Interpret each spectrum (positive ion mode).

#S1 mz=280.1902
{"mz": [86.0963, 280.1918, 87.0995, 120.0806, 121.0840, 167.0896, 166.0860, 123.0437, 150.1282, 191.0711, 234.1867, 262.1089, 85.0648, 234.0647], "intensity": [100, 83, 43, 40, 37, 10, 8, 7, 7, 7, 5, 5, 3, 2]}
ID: Composition C16H26NO3+; not identified further. Class: Carboxylic acids and derivatives. Eluted at 583 s.

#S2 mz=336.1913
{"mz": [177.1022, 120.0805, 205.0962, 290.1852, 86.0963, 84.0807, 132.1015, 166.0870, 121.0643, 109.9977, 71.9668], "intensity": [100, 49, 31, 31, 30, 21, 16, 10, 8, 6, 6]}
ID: Likely formula C17H25N3O4 ([M+H]+, ion C17H26N3O4+). Eluted at 589 s.
Candidates for C17H25N3O4 [M+H]+, with the chance of each: Gly-Phe-Leu, CC(C)CC(NC(=O)C(Cc1ccccc1)NC(=O)CN)C(=O)O: 20%; Gly-Phe-Ile, CCC(C)C(NC(=O)C(Cc1ccccc1)NC(=O)CN)C(=O)O: 6%; Phe-Gly-Leu, CC(C)CC(NC(=O)CNC(=O)C(N)Cc1ccccc1)C(=O)O: 3%; other: 71%

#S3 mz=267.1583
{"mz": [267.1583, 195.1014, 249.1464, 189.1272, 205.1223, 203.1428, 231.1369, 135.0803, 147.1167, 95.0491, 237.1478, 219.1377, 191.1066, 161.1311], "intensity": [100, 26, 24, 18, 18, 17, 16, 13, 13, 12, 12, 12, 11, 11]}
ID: Composition C15H23O4+; not identified further. Eluted at 599 s.

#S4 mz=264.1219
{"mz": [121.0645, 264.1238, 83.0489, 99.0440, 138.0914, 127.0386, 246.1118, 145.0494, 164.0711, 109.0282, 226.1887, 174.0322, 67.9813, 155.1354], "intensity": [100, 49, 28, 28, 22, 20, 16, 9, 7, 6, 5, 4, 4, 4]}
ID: Likely formula C14H17NO4 ([M+H]+, ion C14H18NO4+). Class: Phenols. Eluted at 599 s.

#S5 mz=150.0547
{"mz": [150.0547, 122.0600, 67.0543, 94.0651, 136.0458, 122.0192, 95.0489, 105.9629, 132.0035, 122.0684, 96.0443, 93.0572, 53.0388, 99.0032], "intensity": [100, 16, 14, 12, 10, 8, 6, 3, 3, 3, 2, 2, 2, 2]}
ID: Composition C8H8NO2+; not identified further. Eluted at 601 s.
Candidates for C8H9NO3 [M+H-H2O]+, with the chance of each: Pyridoxal, Cc1ncc(CO)c(C=O)c1O: 39%; other: 61%

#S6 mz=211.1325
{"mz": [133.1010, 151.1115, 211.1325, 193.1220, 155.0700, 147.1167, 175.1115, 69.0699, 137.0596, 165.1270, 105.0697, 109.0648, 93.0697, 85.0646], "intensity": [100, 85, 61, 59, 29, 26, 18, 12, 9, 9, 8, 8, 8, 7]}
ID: [M+H]+, C12H18O3, CCC=CCC1C(=O)CCC1CC(=O)O, Jasmonic acid [level 2]. Belongs to Fatty Acyls. Eluted at 605 s.

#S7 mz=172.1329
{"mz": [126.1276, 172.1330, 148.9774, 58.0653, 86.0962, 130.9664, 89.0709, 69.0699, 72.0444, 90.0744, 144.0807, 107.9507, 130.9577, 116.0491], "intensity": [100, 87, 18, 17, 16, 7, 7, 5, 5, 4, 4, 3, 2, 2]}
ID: Assigned ions: 126.1276 C8H16N+, 86.0962 C5H12N+, 69.0699 C5H9+, 58.0653 C3H8N+. Likely formula C9H17NO2 ([M+H]+, ion C9H18NO2+). Class: Carboxylic acids and derivatives. Eluted at 608 s.
Candidates for C9H17NO2 [M+H]+, with the chance of each: 2-(cyclopropylamino)-4-methylpentanoic acid, CC(C)CC(NC1CC1)C(=O)O: 7%; 4-methyl-2-(prop-2-enylamino)pentanoic acid, C=CCNC(CC(C)C)C(=O)O: 7%; 3-methyl-2-(prop-2-enylamino)pentanoic acid, C=CCNC(C(=O)O)C(C)CC: 6%; 2-(cyclopropylamino)-3-methylpentanoic acid, CCC(C)C(NC1CC1)C(=O)O: 5%; other: 75%

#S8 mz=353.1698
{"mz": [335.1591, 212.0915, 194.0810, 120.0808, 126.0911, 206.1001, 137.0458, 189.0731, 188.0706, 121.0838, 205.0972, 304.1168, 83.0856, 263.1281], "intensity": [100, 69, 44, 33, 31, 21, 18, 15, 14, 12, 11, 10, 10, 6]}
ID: Tentative composition C17H25N2O6+. Eluted at 611 s.

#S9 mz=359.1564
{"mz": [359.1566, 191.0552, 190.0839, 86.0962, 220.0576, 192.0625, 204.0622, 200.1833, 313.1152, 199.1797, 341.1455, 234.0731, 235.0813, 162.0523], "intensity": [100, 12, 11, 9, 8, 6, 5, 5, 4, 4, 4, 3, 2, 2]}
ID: Composition C17H24N2NaO5+; not identified further. This ion alone may not settle the call. Eluted at 612 s.

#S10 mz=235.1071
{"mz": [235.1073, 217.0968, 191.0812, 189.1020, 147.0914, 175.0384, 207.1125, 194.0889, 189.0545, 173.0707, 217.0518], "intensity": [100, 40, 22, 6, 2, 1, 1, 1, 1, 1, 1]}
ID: Composition C12H15N2O3+; not identified further. Eluted at 613 s.

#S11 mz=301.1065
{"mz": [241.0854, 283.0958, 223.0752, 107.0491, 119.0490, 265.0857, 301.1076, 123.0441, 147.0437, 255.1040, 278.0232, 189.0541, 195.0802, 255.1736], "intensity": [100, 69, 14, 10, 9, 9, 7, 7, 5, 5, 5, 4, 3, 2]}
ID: Composition C17H17O5+; not identified further. Eluted at 614 s.
Candidates for C17H16O5 [M+H]+, with the chance of each: O=C(O)C=Cc1ccc(O)c(O)c1CCc1ccc(O)cc1: 6%; O=C1CC(c2ccc(O)c(O)c2)C(Cc2ccc(O)cc2)O1 (in silico): 4%; other: 90%

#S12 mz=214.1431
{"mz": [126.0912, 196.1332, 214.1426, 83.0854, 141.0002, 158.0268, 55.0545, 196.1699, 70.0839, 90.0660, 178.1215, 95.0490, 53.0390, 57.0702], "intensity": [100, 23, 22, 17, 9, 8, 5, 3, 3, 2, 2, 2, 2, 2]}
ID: Composition C11H20NO3+; not identified further. Eluted at 619 s.

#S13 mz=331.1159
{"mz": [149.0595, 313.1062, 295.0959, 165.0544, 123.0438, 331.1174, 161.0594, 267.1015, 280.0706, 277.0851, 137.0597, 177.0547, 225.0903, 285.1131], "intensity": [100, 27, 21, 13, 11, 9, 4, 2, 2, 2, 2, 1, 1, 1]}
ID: Likely formula C18H18O6 ([M+H]+, ion C18H19O6+). Class: Furanoid lignans. Eluted at 620 s.
Candidates for C18H18O6 [M+H]+, with the chance of each: 3,4-bis[(3,4-dihydroxyphenyl)methyl]oxolan-2-one, O=C1OCC(Cc2ccc(O)c(O)c2)C1Cc1ccc(O)c(O)c1: 13%; O=C1OCC(Cc2cc(O)cc(O)c2)C1Cc1cc(O)cc(O)c1 (in silico): 6%; other: 81%

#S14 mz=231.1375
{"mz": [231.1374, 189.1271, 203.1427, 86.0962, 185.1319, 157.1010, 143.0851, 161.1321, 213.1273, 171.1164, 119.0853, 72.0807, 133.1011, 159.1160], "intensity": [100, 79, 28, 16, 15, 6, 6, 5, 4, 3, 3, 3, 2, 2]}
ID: Precursor ion composition C15H19O2+; no structure assigned. Eluted at 622 s.

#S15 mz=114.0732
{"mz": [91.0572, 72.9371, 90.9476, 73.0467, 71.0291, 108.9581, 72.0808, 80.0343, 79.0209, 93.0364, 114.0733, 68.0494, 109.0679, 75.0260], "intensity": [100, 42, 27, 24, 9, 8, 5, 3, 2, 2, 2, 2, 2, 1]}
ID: No confident match or formula. Eluted at 623 s.

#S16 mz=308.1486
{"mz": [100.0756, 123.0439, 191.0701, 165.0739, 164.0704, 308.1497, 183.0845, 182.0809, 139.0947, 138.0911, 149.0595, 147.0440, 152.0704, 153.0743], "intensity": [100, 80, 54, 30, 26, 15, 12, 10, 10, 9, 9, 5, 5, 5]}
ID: Peaks explained: 191.0701 C11H11O3+, 182.0809 C9H12NO3+, 164.0704 C9H10NO2+, 138.0911 C8H12NO+, 123.0439 C7H7O2+, 100.0756 C5H10NO+. Composition C16H22NO5+; not identified further. Eluted at 626 s.

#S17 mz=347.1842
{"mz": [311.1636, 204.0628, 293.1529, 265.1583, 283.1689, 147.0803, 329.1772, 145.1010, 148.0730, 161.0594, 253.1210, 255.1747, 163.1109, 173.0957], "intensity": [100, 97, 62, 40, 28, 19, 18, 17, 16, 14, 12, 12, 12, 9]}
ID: Assigned ions: 311.1636 C20H23O3+, 293.1529 C20H21O2+. Composition C20H27O5+; not identified further. Eluted at 626 s.

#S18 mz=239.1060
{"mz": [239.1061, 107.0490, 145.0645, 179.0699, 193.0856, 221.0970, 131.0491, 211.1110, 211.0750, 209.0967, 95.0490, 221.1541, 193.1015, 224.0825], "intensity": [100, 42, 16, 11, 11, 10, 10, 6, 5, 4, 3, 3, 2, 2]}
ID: Composition C16H15O2+; not identified further. Eluted at 627 s.

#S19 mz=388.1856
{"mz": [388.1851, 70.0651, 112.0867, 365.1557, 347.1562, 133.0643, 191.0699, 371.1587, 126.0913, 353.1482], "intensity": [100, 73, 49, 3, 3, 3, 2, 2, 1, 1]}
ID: Assigned ions: 112.0867 C5H10N3+, 70.0651 C4H8N+. Formula C20H25N3O5 ([M+H]+), rings plus double bonds: 10. No structure assigned. Eluted at 628 s.

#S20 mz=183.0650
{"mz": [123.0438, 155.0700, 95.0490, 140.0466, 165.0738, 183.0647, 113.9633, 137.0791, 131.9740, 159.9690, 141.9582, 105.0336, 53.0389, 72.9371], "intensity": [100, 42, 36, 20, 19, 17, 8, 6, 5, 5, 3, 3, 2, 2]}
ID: C9H10O4, seen as [M+H]+. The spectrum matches Syringaldehyde, COc1cc(C=O)cc(OC)c1O (MSI level 2). Stereochemistry is not determined. Belongs to Benzenoids / Phenols. Eluted at 633 s.

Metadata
Organism: Homo sapiens
Preparation in this study: UHPLC-MS/MS on Vanquish with Q-Exactive Orbitrap, positive polarity, data-dependent MS2 with different intensity/exclusion settings (IE0, IE1, IE2); pooled reference materials.
Method: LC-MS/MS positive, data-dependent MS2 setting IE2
Treatment: omnivore diet
Extract: lyophilized
Material: stool
Data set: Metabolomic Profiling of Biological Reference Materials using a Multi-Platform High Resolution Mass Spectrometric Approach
Keywords: Metabolomics, Biofluid
